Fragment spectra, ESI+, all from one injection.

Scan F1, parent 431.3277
**intense, > 50 %** 84.0812 [C5H10N+],130.0868 [C6H12NO2+]
**moderate, 10–50 %** 91.0544 [C7H7+],129.1026 [C6H13N2O+],131.0872,133.1021 [C10H13+],147.1133 [C6H15N2O2+],431.3260 [C26H43N2O3+ (precursor)]
**faint, ≤ 10 %** 79.0550 [C6H7+],95.0872,105.0702 [C8H9+],107.0859 [C8H11+],117.0708 [C9H9+],119.0861 [C9H11+],145.1013 [C11H13+],158.0914,159.1180 [C12H15+],201.1665
Result: FA 20:5 amide of lysine, C26H42N2O3, [M+H]+ (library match). Retention time: 340 s.

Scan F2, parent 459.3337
**intense, > 50 %** 459.3330 [C26H43N4O3+ (precursor)]
**moderate, 10–50 %** 116.0710 [C5H10NO2+],158.0928 [C6H12N3O2+],175.1194 [C6H15N4O2+]
**faint, ≤ 10 %** 91.0547 [C7H7+],112.0873 [C5H10N3+],114.1027 [C5H12N3+],115.0869 [C5H11N2O+],117.0719,119.0857 [C9H11+],130.0980 [C5H12N3O+],131.0862 [C10H11+],133.1010 [C10H13+],145.1019 [C11H13+],159.1169 [C12H15+],176.1214,400.2857 [C25H38NO3+ (loss of CH5N3)],442.3066 [C26H40N3O3+ (loss of NH3)]
Result: Likely formula C26H42N4O3 ([M+H]+, ion C26H43N4O3+). Class: Carboxylic acids and derivatives. Retention time: 342 s.

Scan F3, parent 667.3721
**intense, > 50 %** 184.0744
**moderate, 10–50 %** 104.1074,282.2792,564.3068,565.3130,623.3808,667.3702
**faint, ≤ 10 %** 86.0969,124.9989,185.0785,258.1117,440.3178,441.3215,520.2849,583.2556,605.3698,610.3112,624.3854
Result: Unassigned. Retention time: 348 s.

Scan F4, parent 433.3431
**intense, > 50 %** 84.0811 [C5H10N+],130.0867 [C6H12NO2+]
**moderate, 10–50 %** 91.0554 [C7H7+],119.0860 [C9H11+],129.1028 [C6H13N2O+],147.1143 [C6H15N2O2+],158.0925,175.1190,433.3424 [C26H45N2O3+ (precursor)]
**faint, ≤ 10 %** 105.0696 [C8H9+],115.0876 [C5H11N2O+],116.0708 [C5H10NO2+],121.1015 [C9H13+],131.0889,133.1010 [C10H13+],203.1798 [C15H23+],378.3010 [C23H40NO3+ (loss of C3H5N)],431.2385
Result: Lipid FA 20:4 amide of lysine (C26H44N2O3, [M+H]+); chains and positions are not fixed. Retention time: 350 s.

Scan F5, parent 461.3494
**intense, > 50 %** 461.3491 [C26H45N4O3+ (precursor)]
**moderate, 10–50 %** 116.0711 [C5H10NO2+],158.0933 [C6H12N3O2+],175.1196 [C6H15N4O2+]
**faint, ≤ 10 %** 93.0701 [C7H9+],105.0703 [C8H9+],112.0872 [C5H10N3+],114.1027 [C5H12N3+],115.0868 [C5H11N2O+],119.0863 [C9H11+],120.0815,130.0975 [C5H12N3O+],133.1016 [C10H13+],137.0603,147.1156,203.1796 [C15H23+],402.3013 [C25H40NO3+ (loss of CH5N3)],444.3236 [C26H42N3O3+ (loss of NH3)]
Result: FA 20:4 amide of arginine, C26H44N4O3, [M+H]+ (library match). Belongs to N-acyl amide. Retention time: 351 s.

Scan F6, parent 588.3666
**intense, > 50 %** 184.0740 [C5H15NO4P+]
**moderate, 10–50 %** 104.1074 [C5H14NO+],588.3652 [C30H55NO8P+ (precursor)]
**faint, ≤ 10 %** 86.0968 [C5H12N+],125.0005,185.0768,258.1105 [C8H21NO6P+],570.3557 [C30H53NO7P+ (loss of H2O)]
Result: Lipid PC 22:3 (C30H54NO8P, [M+H]+); chains and positions are not fixed. Retention time: 352 s.

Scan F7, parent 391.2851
**intense, > 50 %** 337.2527 [C24H33O+ (loss of 3 H2O)],355.2635 [C24H35O2+ (loss of 2 H2O)]
**moderate, 10–50 %** 107.0860 [C8H11+],119.0861 [C9H11+],133.1017 [C10H13+],135.1173 [C10H15+],145.1015 [C11H13+],147.1173 [C11H15+],157.1020 [C12H13+],159.1173 [C12H15+],161.1330 [C12H17+],173.1331 [C13H17+],185.1332 [C14H17+],199.1487 [C15H19+],213.1645 [C16H21+],319.2422 [C24H31+ (loss of H8O4)],338.2560,356.2669
Result: Ion formula C24H39O4+; adduct and structure open. Class: Steroids and steroid derivatives. May be an in-source fragment. Retention time: 355 s.

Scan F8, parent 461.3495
**intense, > 50 %** 461.3489 [C26H45N4O3+ (precursor)]
**moderate, 10–50 %** 116.0713 [C5H10NO2+],158.0930 [C6H12N3O2+],175.1195 [C6H15N4O2+]
**faint, ≤ 10 %** 84.0814,105.0707 [C8H9+],112.0872 [C5H10N3+],115.0870 [C5H11N2O+],119.0862 [C9H11+],129.1031,130.0881,131.0869 [C10H11+],133.1017 [C10H13+],147.1155,203.1794 [C15H23+],402.3017 [C25H40NO3+ (loss of CH5N3)],444.3238 [C26H42N3O3+ (loss of NH3)],459.3560
Result: [M+H]+ of FA 20:4 amide of arginine, C26H44N4O3; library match, given at the level the spectrum supports. The chain is known only by its carbons and double bonds. Compound class: N-acyl amide. Retention time: 355 s.

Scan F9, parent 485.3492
**intense, > 50 %** 485.3488 [C28H45N4O3+ (precursor)]
**moderate, 10–50 %** 116.0713 [C5H10NO2+],158.0930 [C6H12N3O2+],175.1193 [C6H15N4O2+]
**faint, ≤ 10 %** 91.0543 [C7H7+],93.0702 [C7H9+],104.1080,105.0705 [C8H9+],112.0871 [C5H10N3+],114.1039 [C5H12N3+],115.0868 [C5H11N2O+],117.0719,130.0974 [C5H12N3O+],131.0862 [C10H11+],184.0736,406.2981,426.3024 [C27H40NO3+ (loss of CH5N3)],468.3222 [C28H42N3O3+ (loss of NH3)]
Result: FA 22:6 amide of arginine, C28H44N4O3, [M+H]+ (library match). The chain is known only by its carbons and double bonds. Retention time: 355 s.

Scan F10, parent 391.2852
**intense, > 50 %** 337.2532 [C24H33O+ (loss of 3 H2O)],355.2637 [C24H35O2+ (loss of 2 H2O)]
**moderate, 10–50 %** 105.0705 [C8H9+],107.0864 [C8H11+],119.0859 [C9H11+],133.1018 [C10H13+],135.1172 [C10H15+],145.1015 [C11H13+],147.1174 [C11H15+],159.1176 [C12H15+],161.1333 [C12H17+],173.1330 [C13H17+],185.1328 [C14H17+],199.1487 [C15H19+],213.1642 [C16H21+],319.2428 [C24H31+ (loss of H8O4)],338.2567,356.2672
Result: Ion formula C24H39O4+; adduct and structure open. Class: Steroids and steroid derivatives. May be an in-source fragment. Retention time: 356 s.

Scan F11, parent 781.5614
**intense, > 50 %** 355.2641 [C24H35O2+],373.2744 [C24H37O3+]
**moderate, 10–50 %** 337.2535 [C24H33O+],356.2675,374.2776,391.2849 [C24H39O4+]
**faint, ≤ 10 %** 319.2430,338.2569,357.2727,375.2810,392.2880
Result: Ion formula C48H77O8+; adduct and structure open. Retention time: 357 s.

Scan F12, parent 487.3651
**intense, > 50 %** 487.3645 [C28H47N4O3+ (precursor)]
**moderate, 10–50 %** 116.0713 [C5H10NO2+],158.0931 [C6H12N3O2+],175.1197 [C6H15N4O2+]
**faint, ≤ 10 %** 91.0546 [C7H7+],112.0875 [C5H10N3+],114.1028 [C5H12N3+],115.0867 [C5H11N2O+],119.0856 [C9H11+],130.0977 [C5H12N3O+],131.0861 [C10H11+],133.1012 [C10H13+],159.0962,176.1223,428.3174 [C27H42NO3+ (loss of CH5N3)],429.3215,470.3394 [C28H44N3O3+ (loss of NH3)],485.3494
Result: Likely formula C28H46N4O3 ([M+H]+, ion C28H47N4O3+). Class: Carboxylic acids and derivatives. Retention time: 358 s.

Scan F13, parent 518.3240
**intense, > 50 %** 184.0740 [C5H15NO4P+],401.3421
**moderate, 10–50 %** 104.1076 [C5H14NO+],201.1642 [C15H21+],215.1805 [C16H23+],402.3449
**faint, ≤ 10 %** 135.1169 [C10H15+],147.1175 [C11H15+],149.1334 [C11H17+],161.1337 [C12H17+],175.1483 [C13H19+],189.1641 [C14H21+],203.1802 [C15H23+],229.1949 [C17H25+],243.2111 [C18H27+],257.2268 [C19H29+],403.3502,518.3251 [C26H49NO7P+ (precursor)]
Result: Level 3: LPC 18:3 | C26H48NO7P | [M+H]+. Retention time: 362 s.

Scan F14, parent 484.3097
**intense, > 50 %** 126.0225 [C2H8NO3S+],466.2993 [C26H44NO4S+ (loss of H2O)]
**moderate, 10–50 %** 121.1012 [C9H13+],135.1171 [C10H15+],147.1174 [C11H15+],149.1327 [C11H17+],161.1329 [C12H17+],163.1483 [C12H19+],177.1278 [C12H17O+],184.0739,189.1646 [C14H21+],208.0646 [C7H14NO4S+],215.1795 [C16H23+],323.2737 [C24H35+],341.2844 [C24H37O+],342.2880,401.3417,467.3026
Result: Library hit: Taurolithocholic acid; C26H45NO5S; [M+H]+; CC(CCC(=O)NCCS(=O)(=O)O)C1CCC2C3CCC4CC(O)CCC4(C)C3CCC12C. The spectrum does not separate it from CC(CCC(=O)NCCS(=O)(=O)O)C1CCC2C3CCC4CCCCC4(C)C3CC(O)C12C. Retention time: 365 s.

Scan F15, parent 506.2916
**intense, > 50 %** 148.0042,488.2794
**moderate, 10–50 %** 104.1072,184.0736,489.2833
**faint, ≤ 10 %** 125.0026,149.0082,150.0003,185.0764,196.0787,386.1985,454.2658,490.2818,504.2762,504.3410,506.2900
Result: Not annotated. Retention time: 369 s.

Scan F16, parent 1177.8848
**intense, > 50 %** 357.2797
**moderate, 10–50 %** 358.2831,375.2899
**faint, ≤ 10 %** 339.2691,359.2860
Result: No annotation. Retention time: 373 s.

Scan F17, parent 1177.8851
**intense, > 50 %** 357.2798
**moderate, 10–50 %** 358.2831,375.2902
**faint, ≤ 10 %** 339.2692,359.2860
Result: No annotation. Retention time: 376 s.

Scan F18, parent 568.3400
**intense, > 50 %** 184.0739 [C5H15NO4P+]
**moderate, 10–50 %** 104.1075 [C5H14NO+],568.3391 [C30H51NO7P+ (precursor)]
**faint, ≤ 10 %** 124.9998 [C2H6O4P+],185.0770
Result: LPC 22:6, C30H50NO7P, [M+H]+; lysophosphatidylcholine by its class-specific fragments. Double-bond position and branching are not determined. Retention time: 377 s.

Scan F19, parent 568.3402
**intense, > 50 %** 184.0741 [C5H15NO4P+]
**moderate, 10–50 %** 104.1076 [C5H14NO+],568.3395 [C30H51NO7P+ (precursor)]
**faint, ≤ 10 %** 86.0969,125.0004 [C2H6O4P+],185.0773,550.3297
Result: Fragments are those of a lysophosphatidylcholine. Mass fits LPC 22:6, C30H50NO7P, as [M+H]+. Double-bond position and branching are not determined. Retention time: 378 s.

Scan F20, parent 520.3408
**intense, > 50 %** 184.0741 [C5H15NO4P+]
**moderate, 10–50 %** 104.1075 [C5H14NO+],520.3380 [C26H51NO7P+ (precursor)]
**faint, ≤ 10 %** 86.0966 [C5H12N+],125.0000 [C2H6O4P+],185.0772,502.3295 [C26H49NO6P+ (loss of H2O)]
Result: Level 3: LPC 18:2 | C26H50NO7P | [M+H]+. Retention time: 378 s.

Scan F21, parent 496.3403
**intense, > 50 %** 184.0740 [C5H15NO4P+]
**moderate, 10–50 %** 104.1075 [C5H14NO+],496.3400 [C24H51NO7P+ (precursor)]
**faint, ≤ 10 %** 86.0969 [C5H12N+],125.0003 [C2H6O4P+],185.0772,313.2746,478.3292 [C24H49NO6P+ (loss of H2O)]
Result: LPC 16:0, C24H50NO7P, [M+H]+; lysophosphatidylcholine by its class-specific fragments. Retention time: 387 s.

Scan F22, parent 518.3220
**intense, > 50 %** 459.2485 [C21H41NaO7P+ (loss of C3H9N)]
**moderate, 10–50 %** 104.1074 [C5H14NO+],146.9820 [C2H5NaO4P+],313.2748 [C19H37O3+],460.2519,518.3218 [C24H50NNaO7P+ (precursor)]
**faint, ≤ 10 %** 86.0968 [C5H12N+],314.2787,415.2239 [C19H37NaO6P+],461.2547
Result: Level 3: C24H50NO7P | [M+Na]+ | LPC 16:0 or isomer. Branching and the place of the chain on the backbone are not determined. Retention time: 387 s.

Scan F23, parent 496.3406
**intense, > 50 %** 184.0741 [C5H15NO4P+]
**moderate, 10–50 %** 104.1075 [C5H14NO+],496.3397 [C24H51NO7P+ (precursor)]
**faint, ≤ 10 %** 86.0970 [C5H12N+],125.0003 [C2H6O4P+],185.0774,313.2750 [C19H37O3+],478.3297
Result: [M+H]+ of LPC 16:0, C24H50NO7P (rule-based lipid annotation). Retention time: 389 s.

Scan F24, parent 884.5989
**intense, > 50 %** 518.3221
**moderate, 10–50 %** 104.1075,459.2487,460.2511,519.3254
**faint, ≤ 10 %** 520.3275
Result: No annotation. Retention time: 390 s.

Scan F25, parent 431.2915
**intense, > 50 %** 130.0509 [C5H8NO3+]
**moderate, 10–50 %** 84.0451 [C4H6NO+],105.0702 [C8H9+],119.0860 [C9H11+],129.0681,131.0528,131.0861 [C10H11+],145.1022 [C11H13+],147.0777 [C5H11N2O3+],147.1177 [C11H15+],201.1641 [C15H21+]
**faint, ≤ 10 %** 91.0546 [C7H7+],117.0685,133.1015 [C10H13+],143.0837,159.1187,199.1440 [C10H19N2O2+],332.2621
Result: Likely formula C25H38N2O4 ([M+H]+, ion C25H39N2O4+). Class: Carboxylic acids and derivatives. Retention time: 390 s.

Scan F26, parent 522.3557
**intense, > 50 %** 184.0742 [C5H15NO4P+]
**moderate, 10–50 %** 104.1074 [C5H14NO+],522.3566 [C26H53NO7P+ (precursor)]
**faint, ≤ 10 %** 86.0965,125.0004 [C2H6O4P+],185.0778,339.2885,504.3442 [C26H51NO6P+ (loss of H2O)]
Result: LPC 18:1, C26H52NO7P, [M+H]+; lysophosphatidylcholine by its class-specific fragments. Double-bond position and branching are not determined. Retention time: 400 s.

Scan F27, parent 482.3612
**intense, > 50 %** 104.1074 [C5H14NO+],184.0741 [C5H15NO4P+]
**moderate, 10–50 %** 86.0972 [C5H12N+],125.0002 [C2H6O4P+],480.3451,482.3604 [C24H53NO6P+ (precursor)]
**faint, ≤ 10 %** 105.1107,166.0634 [C5H13NO3P+],181.0267,185.0767,240.1005
Result: LPC O-16:0, C24H52NO6P, [M+H]+ (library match). The spectrum gives chain length, not branching or attachment site. Compound class: ether lysophosphatidylcholine. Retention time: 400 s.

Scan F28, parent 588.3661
**intense, > 50 %** 184.0741 [C5H15NO4P+]
**moderate, 10–50 %** 104.1073 [C5H14NO+],588.3653 [C30H55NO8P+ (precursor)]
**faint, ≤ 10 %** 125.0006 [C2H6O4P+],185.0773,586.3714
Result: Lipid PC 22:3 (C30H54NO8P, [M+H]+); chains and positions are not fixed. Retention time: 401 s.

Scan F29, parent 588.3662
**intense, > 50 %** 184.0739 [C5H15NO4P+]
**moderate, 10–50 %** 104.1073 [C5H14NO+],588.3682 [C30H55NO8P+ (precursor)]
**faint, ≤ 10 %** 124.9998,185.0766
Result: Lipid PC 22:3 (C30H54NO8P, [M+H]+); chains and positions are not fixed. Retention time: 402 s.

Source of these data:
Organism or sample type: Kyphosus
Instrument: maXis
Preparation in this study: Digesta homogenized in 50% MeOH/H2O (1:20 w/v), extracted at 4 C, dried, reconstituted with sulfadimethoxine internal standard. Kinetex polar C18 column, water/acetonitrile with 0.1% formic acid, Bruker maXis HD qToF, ESI positive, DDA.
Material: gut digesta
Method: polar C18, ESI positive, DDA, maXis HD
Gut section: midgut 2
Extract: 50% MeOH/H2O
Dataset: Fishgut Samples from Kona June 2019
